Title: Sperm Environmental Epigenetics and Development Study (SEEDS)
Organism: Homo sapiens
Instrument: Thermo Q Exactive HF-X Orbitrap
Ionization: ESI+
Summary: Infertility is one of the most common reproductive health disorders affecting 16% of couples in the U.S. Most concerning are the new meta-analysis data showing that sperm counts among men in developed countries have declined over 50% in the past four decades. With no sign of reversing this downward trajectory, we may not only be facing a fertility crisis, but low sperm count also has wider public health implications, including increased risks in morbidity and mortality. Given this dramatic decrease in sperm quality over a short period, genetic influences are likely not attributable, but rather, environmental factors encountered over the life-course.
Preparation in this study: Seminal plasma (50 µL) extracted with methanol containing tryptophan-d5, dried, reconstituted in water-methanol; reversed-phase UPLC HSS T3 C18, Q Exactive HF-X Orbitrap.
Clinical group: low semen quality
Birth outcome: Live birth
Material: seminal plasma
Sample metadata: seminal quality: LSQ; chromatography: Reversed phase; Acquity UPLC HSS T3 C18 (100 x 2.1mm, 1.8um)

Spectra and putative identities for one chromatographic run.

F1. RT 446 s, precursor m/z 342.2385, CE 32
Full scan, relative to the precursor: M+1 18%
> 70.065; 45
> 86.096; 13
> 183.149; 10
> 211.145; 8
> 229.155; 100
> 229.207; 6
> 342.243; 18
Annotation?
[M+H]+ of diprotin A (C17H31N3O4); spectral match. CCC(C)C(N)C(=O)N1CCCC1C(=O)NC(C(=O)O)C(C)CC A positional isomer or stereoisomer could give the same spectrum.
Peak formulas, by exact mass: 342.243: precursor | 229.155: C11H21N2O3+ | 211.145: C11H19N2O2+ | 183.149: C10H19N2O+ | 86.096: C5H12N+ | 70.065: C4H8N+

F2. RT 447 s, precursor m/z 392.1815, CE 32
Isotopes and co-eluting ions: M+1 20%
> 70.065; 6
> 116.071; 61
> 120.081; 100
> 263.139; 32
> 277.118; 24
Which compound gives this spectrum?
Ion C19H26N3O6+, likely [M+H]+ of C19H25N3O6; structure open. Likely class: Carboxylic acids and derivatives.
Ranked candidates for C19H25N3O6 [M+H]+: 0.20 NC(CCC(=O)NC(Cc1ccccc1)C(=O)N1CCCC1C(=O)O)C(=O)O (in silico) | 0.80 something else
Peak formulas, by exact mass: 277.118: C14H17N2O4+ | 263.139: C14H19N2O3+ | 120.081: C8H10N+ | 116.071: C5H10NO2+ | 70.065: C4H8N+

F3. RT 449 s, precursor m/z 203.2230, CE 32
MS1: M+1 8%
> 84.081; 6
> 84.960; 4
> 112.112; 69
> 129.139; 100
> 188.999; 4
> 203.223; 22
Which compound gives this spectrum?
Putatively Spermine (C10H26N4, [M+H]+): NCCCNCCCCNCCCN.
Peak formulas, by exact mass: 203.223: precursor | 129.139: C7H17N2+ | 84.081: C5H10N+

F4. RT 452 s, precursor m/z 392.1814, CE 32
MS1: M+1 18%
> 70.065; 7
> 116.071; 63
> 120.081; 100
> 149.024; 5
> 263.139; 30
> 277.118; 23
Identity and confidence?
Ion C19H26N3O6+, likely [M+H]+ of C19H25N3O6; structure open. Likely class: Carboxylic acids and derivatives.
Ranked candidates for C19H25N3O6 [M+H]+: 0.20 NC(CCC(=O)NC(Cc1ccccc1)C(=O)N1CCCC1C(=O)O)C(=O)O (in silico) | 0.80 something else
Peak formulas, by exact mass: 277.118: C14H17N2O4+ | 263.139: C14H19N2O3+ | 149.024: C8H5O3+ | 120.081: C8H10N+ | 116.071: C5H10NO2+ | 70.065: C4H8N+

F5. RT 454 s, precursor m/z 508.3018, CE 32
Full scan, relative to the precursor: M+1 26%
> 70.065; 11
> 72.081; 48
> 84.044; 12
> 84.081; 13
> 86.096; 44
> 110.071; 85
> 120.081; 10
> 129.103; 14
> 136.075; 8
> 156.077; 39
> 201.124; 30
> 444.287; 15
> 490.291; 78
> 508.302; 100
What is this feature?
Best ion formula, uncertain: C26H42N3O7+.
Peak formulas, by exact mass: 508.302: precursor | 490.291: C26H40N3O6+ | 444.287: C25H38N3O4+ | 201.124: C9H17N2O3+ | 156.077: C6H10N3O2+ | 136.075: C8H10NO+ | 129.103: C6H13N2O+ | 120.081: C8H10N+ | 110.071: C5H8N3+ | 86.096: C5H12N+ | 84.081: C5H10N+ | 84.044: C4H6NO+ | 72.081: C4H10N+ | 70.065: C4H8N+

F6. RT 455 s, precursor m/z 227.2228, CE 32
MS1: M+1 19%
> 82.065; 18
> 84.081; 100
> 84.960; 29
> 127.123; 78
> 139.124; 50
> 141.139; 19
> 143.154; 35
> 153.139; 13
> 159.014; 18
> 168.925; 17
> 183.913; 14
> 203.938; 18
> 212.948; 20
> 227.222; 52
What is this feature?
Ion C12H27N4+, likely [M+H]+ of C12H26N4; structure open.
Ranked candidates for C12H26N4 [M+H]+: 0.28 1,5,9,13-tetrazacyclohexadec-13-ene, C1=NCCCNCCCNCCCNCC1 | 0.06 2-[4-(1,3-diazinan-2-yl)butyl]-1,3-diazinane, C1CNC(CCCCC2NCCCN2)NC1 | 0.05 1,4,8,11-tetrazabicyclo[6.6.2]hexadecane, C1CNCCN2CCCNCCN(C1)CC2 | 0.03 1-[4-(1,3-diazinan-2-yl)butyl]-1,3-diazinane, C1CNC(CCCCN2CCCNC2)NC1 | 0.58 something else
Peak formulas, by exact mass: 227.222: precursor | 153.139: C9H17N2+ | 143.154: C8H19N2+ | 141.139: C8H17N2+ | 139.124: C8H15N2+ | 127.123: C7H15N2+ | 84.081: C5H10N+ | 82.065: C5H8N+

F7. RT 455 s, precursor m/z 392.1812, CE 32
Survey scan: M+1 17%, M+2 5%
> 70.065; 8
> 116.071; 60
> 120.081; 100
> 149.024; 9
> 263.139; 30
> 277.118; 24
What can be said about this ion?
Ion C19H26N3O6+, likely [M+H]+ of C19H25N3O6; structure open.
Ranked candidates for C19H25N3O6 [M+H]+: 0.20 NC(CCC(=O)NC(Cc1ccccc1)C(=O)N1CCCC1C(=O)O)C(=O)O (in silico) | 0.80 something else
Peak formulas, by exact mass: 277.118: C14H17N2O4+ | 263.139: C14H19N2O3+ | 149.024: C8H5O3+ | 120.081: C8H10N+ | 116.071: C5H10NO2+ | 70.065: C4H8N+

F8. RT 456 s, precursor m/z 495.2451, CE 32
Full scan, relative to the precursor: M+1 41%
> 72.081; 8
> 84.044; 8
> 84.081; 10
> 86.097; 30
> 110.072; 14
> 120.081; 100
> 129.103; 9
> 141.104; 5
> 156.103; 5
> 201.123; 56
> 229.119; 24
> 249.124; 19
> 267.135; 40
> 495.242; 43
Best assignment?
Ion formula C23H35N4O8+; adduct and structure open. Likely class: Polypeptides.
Peak formulas, by exact mass: 495.242: precursor | 267.135: C13H19N2O4+ | 249.124: C13H17N2O3+ | 229.119: C10H17N2O4+ | 201.123: C9H17N2O3+ | 156.103: C8H14NO2+ | 129.103: C6H13N2O+ | 120.081: C8H10N+ | 110.072: C5H8N3+ | 86.097: C5H12N+ | 84.081: C5H10N+ | 84.044: C4H6NO+ | 72.081: C4H10N+

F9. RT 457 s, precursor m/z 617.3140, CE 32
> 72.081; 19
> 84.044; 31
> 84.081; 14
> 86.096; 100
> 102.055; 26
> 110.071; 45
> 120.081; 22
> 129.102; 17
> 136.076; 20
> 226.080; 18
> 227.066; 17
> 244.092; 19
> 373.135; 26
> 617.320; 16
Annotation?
Ion C26H45N6O11+, likely [M+H]+ of C26H44N6O11; structure open.
Peak formulas, by exact mass: 617.320: precursor | 373.135: C14H21N4O8+ | 244.092: C9H14N3O5+ | 227.066: C9H11N2O5+ | 136.076: C8H10NO+ | 129.102: C6H13N2O+ | 120.081: C8H10N+ | 110.071: C5H8N3+ | 102.055: C4H8NO2+ | 86.096: C5H12N+ | 84.081: C5H10N+ | 84.044: C4H6NO+ | 72.081: C4H10N+

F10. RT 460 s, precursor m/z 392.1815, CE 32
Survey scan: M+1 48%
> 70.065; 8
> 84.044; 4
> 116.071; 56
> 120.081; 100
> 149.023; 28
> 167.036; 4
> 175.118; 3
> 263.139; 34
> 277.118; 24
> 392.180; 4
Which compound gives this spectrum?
Ion C19H26N3O6+, likely [M+H]+ of C19H25N3O6; structure open.
Ranked candidates for C19H25N3O6 [M+H]+: 0.20 NC(CCC(=O)NC(Cc1ccccc1)C(=O)N1CCCC1C(=O)O)C(=O)O (in silico) | 0.80 something else
Peak formulas, by exact mass: 392.180: precursor | 277.118: C14H17N2O4+ | 263.139: C14H19N2O3+ | 149.023: C8H5O3+ | 120.081: C8H10N+ | 116.071: C5H10NO2+ | 70.065: C4H8N+

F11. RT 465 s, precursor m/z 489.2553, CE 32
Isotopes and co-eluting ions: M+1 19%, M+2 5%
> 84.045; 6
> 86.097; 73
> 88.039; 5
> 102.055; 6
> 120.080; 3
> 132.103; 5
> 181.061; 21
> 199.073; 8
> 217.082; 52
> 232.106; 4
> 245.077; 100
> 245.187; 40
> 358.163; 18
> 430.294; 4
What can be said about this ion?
Ion C21H37N4O9+, likely [M+H]+ of C21H36N4O9; structure open. Likely class: Polypeptides.
Peak formulas, by exact mass: 245.187: C12H25N2O3+ | 245.077: C9H13N2O6+ | 217.082: C8H13N2O5+ | 181.061: C8H9N2O3+ | 132.103: C6H14NO2+ | 102.055: C4H8NO2+ | 88.039: C3H6NO2+ | 86.097: C5H12N+ | 84.045: C4H6NO+

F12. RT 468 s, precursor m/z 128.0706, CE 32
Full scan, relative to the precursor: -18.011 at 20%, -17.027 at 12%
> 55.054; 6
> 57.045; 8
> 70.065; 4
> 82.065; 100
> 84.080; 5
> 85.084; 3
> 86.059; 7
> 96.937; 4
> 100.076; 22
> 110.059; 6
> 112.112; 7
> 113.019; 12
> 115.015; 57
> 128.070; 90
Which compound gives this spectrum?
Ion formula C6H10NO2+; adduct and structure open. Likely class: Carboxylic acids and derivatives.
Ranked candidates: 0.12 2,3,4,5-tetrahydropyridine-2-carboxylic acid, O=C(O)C1CCCC=N1 as [M+H]+ | 0.06 O=C(O)C1CCC(O)CN1 as [M+H-H2O]+ | 0.04 Allysine, NC(CCCC=O)C(=O)O as [M+H-H2O]+ | 0.78 something else
Peak formulas, by exact mass: 128.070: precursor | 110.059: C6H8NO+ | 100.076: C5H10NO+ | 86.059: C4H8NO+ | 84.080: C5H10N+ | 82.065: C5H8N+ | 55.054: C4H7+

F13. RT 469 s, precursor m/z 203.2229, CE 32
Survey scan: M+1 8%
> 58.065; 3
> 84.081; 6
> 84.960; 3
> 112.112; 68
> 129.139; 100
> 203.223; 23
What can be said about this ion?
[M+H]+, C10H26N4, NCCCNCCCCNCCCN, Spermine [level 2].
Peak formulas, by exact mass: 203.223: precursor | 129.139: C7H17N2+ | 84.081: C5H10N+ | 58.065: C3H8N+

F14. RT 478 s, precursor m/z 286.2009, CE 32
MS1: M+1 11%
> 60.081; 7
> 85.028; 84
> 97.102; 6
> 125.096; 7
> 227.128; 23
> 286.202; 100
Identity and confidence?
Ion formula C15H28NO4+; adduct and structure open. Likely class: Fatty Acyls.
Peak formulas, by exact mass: 286.202: precursor | 227.128: C12H19O4+ | 125.096: C8H13O+ | 97.102: C7H13+ | 85.028: C4H5O2+ | 60.081: C3H10N+

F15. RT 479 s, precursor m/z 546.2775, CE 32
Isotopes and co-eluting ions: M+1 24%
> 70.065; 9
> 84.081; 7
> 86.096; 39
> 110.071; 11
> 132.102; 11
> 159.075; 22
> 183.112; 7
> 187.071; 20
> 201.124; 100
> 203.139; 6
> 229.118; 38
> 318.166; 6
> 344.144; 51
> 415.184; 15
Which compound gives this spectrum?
Ion C23H40N5O10+, likely [M+H]+ of C23H39N5O10; structure open.
Peak formulas, by exact mass: 344.144: C14H22N3O7+ | 318.166: C13H24N3O6+ | 229.118: C10H17N2O4+ | 203.139: C9H19N2O3+ | 201.124: C9H17N2O3+ | 187.071: C7H11N2O4+ | 183.112: C9H15N2O2+ | 132.102: C6H14NO2+ | 110.071: C5H8N3+ | 86.096: C5H12N+ | 84.081: C5H10N+ | 70.065: C4H8N+

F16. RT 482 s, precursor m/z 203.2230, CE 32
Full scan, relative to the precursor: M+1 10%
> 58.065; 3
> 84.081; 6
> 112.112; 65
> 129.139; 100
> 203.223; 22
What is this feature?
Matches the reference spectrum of Spermine. Formula C10H26N4, ion [M+H]+, structure NCCCNCCCCNCCCN.
Peak formulas, by exact mass: 203.223: precursor | 129.139: C7H17N2+ | 84.081: C5H10N+ | 58.065: C3H8N+

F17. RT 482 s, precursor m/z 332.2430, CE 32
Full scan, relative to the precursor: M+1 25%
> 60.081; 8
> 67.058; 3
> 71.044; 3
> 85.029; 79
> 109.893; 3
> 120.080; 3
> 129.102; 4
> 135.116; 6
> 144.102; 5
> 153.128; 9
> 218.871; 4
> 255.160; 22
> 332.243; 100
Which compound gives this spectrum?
Fragments are those of a acylcarnitine. Mass fits CAR 10:0;O, C17H33NO5, as [M+H]+.
Peak formulas, by exact mass: 332.243: precursor | 255.160: C14H23O4+ | 153.128: C10H17O+ | 144.102: C7H14NO2+ | 135.116: C10H15+ | 85.029: C4H5O2+ | 60.081: C3H10N+

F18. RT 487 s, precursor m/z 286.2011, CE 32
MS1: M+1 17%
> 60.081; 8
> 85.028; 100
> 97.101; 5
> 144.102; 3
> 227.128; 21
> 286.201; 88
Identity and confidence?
Ion formula C15H28NO4+; adduct and structure open. Likely class: Fatty Acyls.
Peak formulas, by exact mass: 286.201: precursor | 227.128: C12H19O4+ | 97.101: C7H13+ | 85.028: C4H5O2+ | 60.081: C3H10N+

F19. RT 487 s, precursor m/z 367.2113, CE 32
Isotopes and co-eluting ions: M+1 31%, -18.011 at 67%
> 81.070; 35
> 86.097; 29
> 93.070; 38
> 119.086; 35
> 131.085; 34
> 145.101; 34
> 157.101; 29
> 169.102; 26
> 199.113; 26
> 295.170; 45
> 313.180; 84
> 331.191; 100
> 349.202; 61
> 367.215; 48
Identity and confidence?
Formula only (level 4): ion C20H31O6+; adduct uncertain.
Peak formulas, by exact mass: 367.215: precursor | 349.202: C20H29O5+ | 331.191: C20H27O4+ | 313.180: C20H25O3+ | 295.170: C20H23O2+ | 169.102: C13H13+ | 157.101: C12H13+ | 145.101: C11H13+ | 131.085: C10H11+ | 119.086: C9H11+ | 93.070: C7H9+ | 81.070: C6H9+

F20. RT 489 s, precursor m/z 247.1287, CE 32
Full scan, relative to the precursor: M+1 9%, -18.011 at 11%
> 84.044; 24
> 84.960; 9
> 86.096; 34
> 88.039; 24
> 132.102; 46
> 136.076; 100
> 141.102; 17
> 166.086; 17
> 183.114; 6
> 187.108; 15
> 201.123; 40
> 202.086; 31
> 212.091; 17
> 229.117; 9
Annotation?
Ion formula C10H19N2O5+; adduct and structure open. Likely class: Carboxylic acids and derivatives.
Peak formulas, by exact mass: 212.091: C10H14NO4+ | 201.123: C9H17N2O3+ | 187.108: C8H15N2O3+ | 166.086: C9H12NO2+ | 141.102: C7H13N2O+ | 136.076: C8H10NO+ | 132.102: C6H14NO2+ | 88.039: C3H6NO2+ | 86.096: C5H12N+ | 84.044: C4H6NO+

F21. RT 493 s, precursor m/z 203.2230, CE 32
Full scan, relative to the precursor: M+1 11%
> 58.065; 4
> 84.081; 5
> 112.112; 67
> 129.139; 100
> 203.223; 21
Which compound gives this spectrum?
Putatively Spermine (C10H26N4, [M+H]+): NCCCNCCCCNCCCN. Belongs to Organic nitrogen compounds > Organonitrogen compounds.
Peak formulas, by exact mass: 203.223: precursor | 129.139: C7H17N2+ | 84.081: C5H10N+ | 58.065: C3H8N+

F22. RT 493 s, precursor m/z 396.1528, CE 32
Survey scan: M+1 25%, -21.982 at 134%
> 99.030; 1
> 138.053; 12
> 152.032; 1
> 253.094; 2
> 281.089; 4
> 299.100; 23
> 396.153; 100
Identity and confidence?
Ion C19H23N3NaO5+, likely [M+Na]+ of C19H23N3O5; structure open.
Ranked candidates for C19H23N3O5 [M+Na]+: 0.48 O=C1CCC(C(=O)NC(Cc2ccccc2)C(=O)N2CCCC2C(=O)O)N1 | 0.05 CC(C)CC(C(=O)N1CCCC1C(=O)O)n1c(O)nc2ccccc2c1=O | 0.47 something else
Peak formulas, by exact mass: 396.153: precursor | 299.100: C14H16N2NaO4+ | 281.089: C14H14N2NaO3+ | 253.094: C13H14N2NaO2+ | 138.053: C5H9NNaO2+

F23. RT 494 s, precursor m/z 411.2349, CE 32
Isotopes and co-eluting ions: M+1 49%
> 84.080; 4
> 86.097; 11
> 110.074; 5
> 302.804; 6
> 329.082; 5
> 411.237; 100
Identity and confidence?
Unknown.

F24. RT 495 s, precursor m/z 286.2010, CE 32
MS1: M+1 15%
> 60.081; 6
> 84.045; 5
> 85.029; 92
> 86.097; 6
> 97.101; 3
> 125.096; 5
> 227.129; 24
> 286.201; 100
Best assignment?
Ion formula C15H28NO4+; adduct and structure open. Likely class: Fatty Acyls.
Peak formulas, by exact mass: 286.201: precursor | 125.096: C8H13O+ | 86.097: C5H12N+ | 85.029: C4H5O2+ | 84.045: C4H6NO+ | 60.081: C3H10N+

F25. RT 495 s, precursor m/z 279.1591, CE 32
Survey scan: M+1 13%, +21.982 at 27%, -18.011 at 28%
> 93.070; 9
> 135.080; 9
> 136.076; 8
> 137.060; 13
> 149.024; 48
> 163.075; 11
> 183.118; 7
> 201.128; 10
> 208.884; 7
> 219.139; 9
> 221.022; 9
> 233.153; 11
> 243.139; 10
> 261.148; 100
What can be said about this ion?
Ion formula C16H23O4+; adduct and structure open.
Peak formulas, by exact mass: 261.148: C16H21O3+ | 243.139: C16H19O2+ | 219.139: C14H19O2+ | 201.128: C14H17O+ | 163.075: C10H11O2+ | 149.024: C8H5O3+ | 137.060: C8H9O2+ | 135.080: C9H11O+ | 93.070: C7H9+

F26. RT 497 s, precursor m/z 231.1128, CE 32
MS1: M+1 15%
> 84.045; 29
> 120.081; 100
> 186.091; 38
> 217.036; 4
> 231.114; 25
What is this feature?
Ion formula C13H15N2O2+; adduct and structure open.
Peak formulas, by exact mass: 231.114: precursor | 186.091: C12H12NO+ | 120.081: C8H10N+ | 84.045: C4H6NO+

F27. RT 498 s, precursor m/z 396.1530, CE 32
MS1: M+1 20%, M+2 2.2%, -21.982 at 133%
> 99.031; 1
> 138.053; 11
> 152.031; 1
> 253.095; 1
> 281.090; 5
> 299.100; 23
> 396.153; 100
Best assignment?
Ion C19H23N3NaO5+, likely [M+Na]+ of C19H23N3O5; structure open.
Ranked candidates for C19H23N3O5 [M+Na]+: 0.48 O=C1CCC(C(=O)NC(Cc2ccccc2)C(=O)N2CCCC2C(=O)O)N1 | 0.05 CC(C)CC(C(=O)N1CCCC1C(=O)O)n1c(O)nc2ccccc2c1=O | 0.47 something else
Peak formulas, by exact mass: 396.153: precursor | 299.100: C14H16N2NaO4+ | 281.090: C14H14N2NaO3+ | 253.095: C13H14N2NaO2+ | 138.053: C5H9NNaO2+

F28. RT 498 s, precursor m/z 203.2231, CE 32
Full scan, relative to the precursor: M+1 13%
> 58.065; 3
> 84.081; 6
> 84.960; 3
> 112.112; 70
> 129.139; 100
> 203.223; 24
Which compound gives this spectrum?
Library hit: Spermine; C10H26N4; [M+H]+; NCCCNCCCCNCCCN.
Peak formulas, by exact mass: 203.223: precursor | 129.139: C7H17N2+ | 84.081: C5H10N+ | 58.065: C3H8N+

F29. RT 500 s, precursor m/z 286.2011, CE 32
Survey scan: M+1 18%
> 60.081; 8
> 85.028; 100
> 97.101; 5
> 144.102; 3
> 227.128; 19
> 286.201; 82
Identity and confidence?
Ion formula C15H28NO4+; adduct and structure open. Likely class: Fatty Acyls.
Peak formulas, by exact mass: 286.201: precursor | 227.128: C12H19O4+ | 97.101: C7H13+ | 85.028: C4H5O2+ | 60.081: C3H10N+

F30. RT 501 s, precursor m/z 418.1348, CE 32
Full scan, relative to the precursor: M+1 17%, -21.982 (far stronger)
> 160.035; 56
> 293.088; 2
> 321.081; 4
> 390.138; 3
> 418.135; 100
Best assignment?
Unknown.
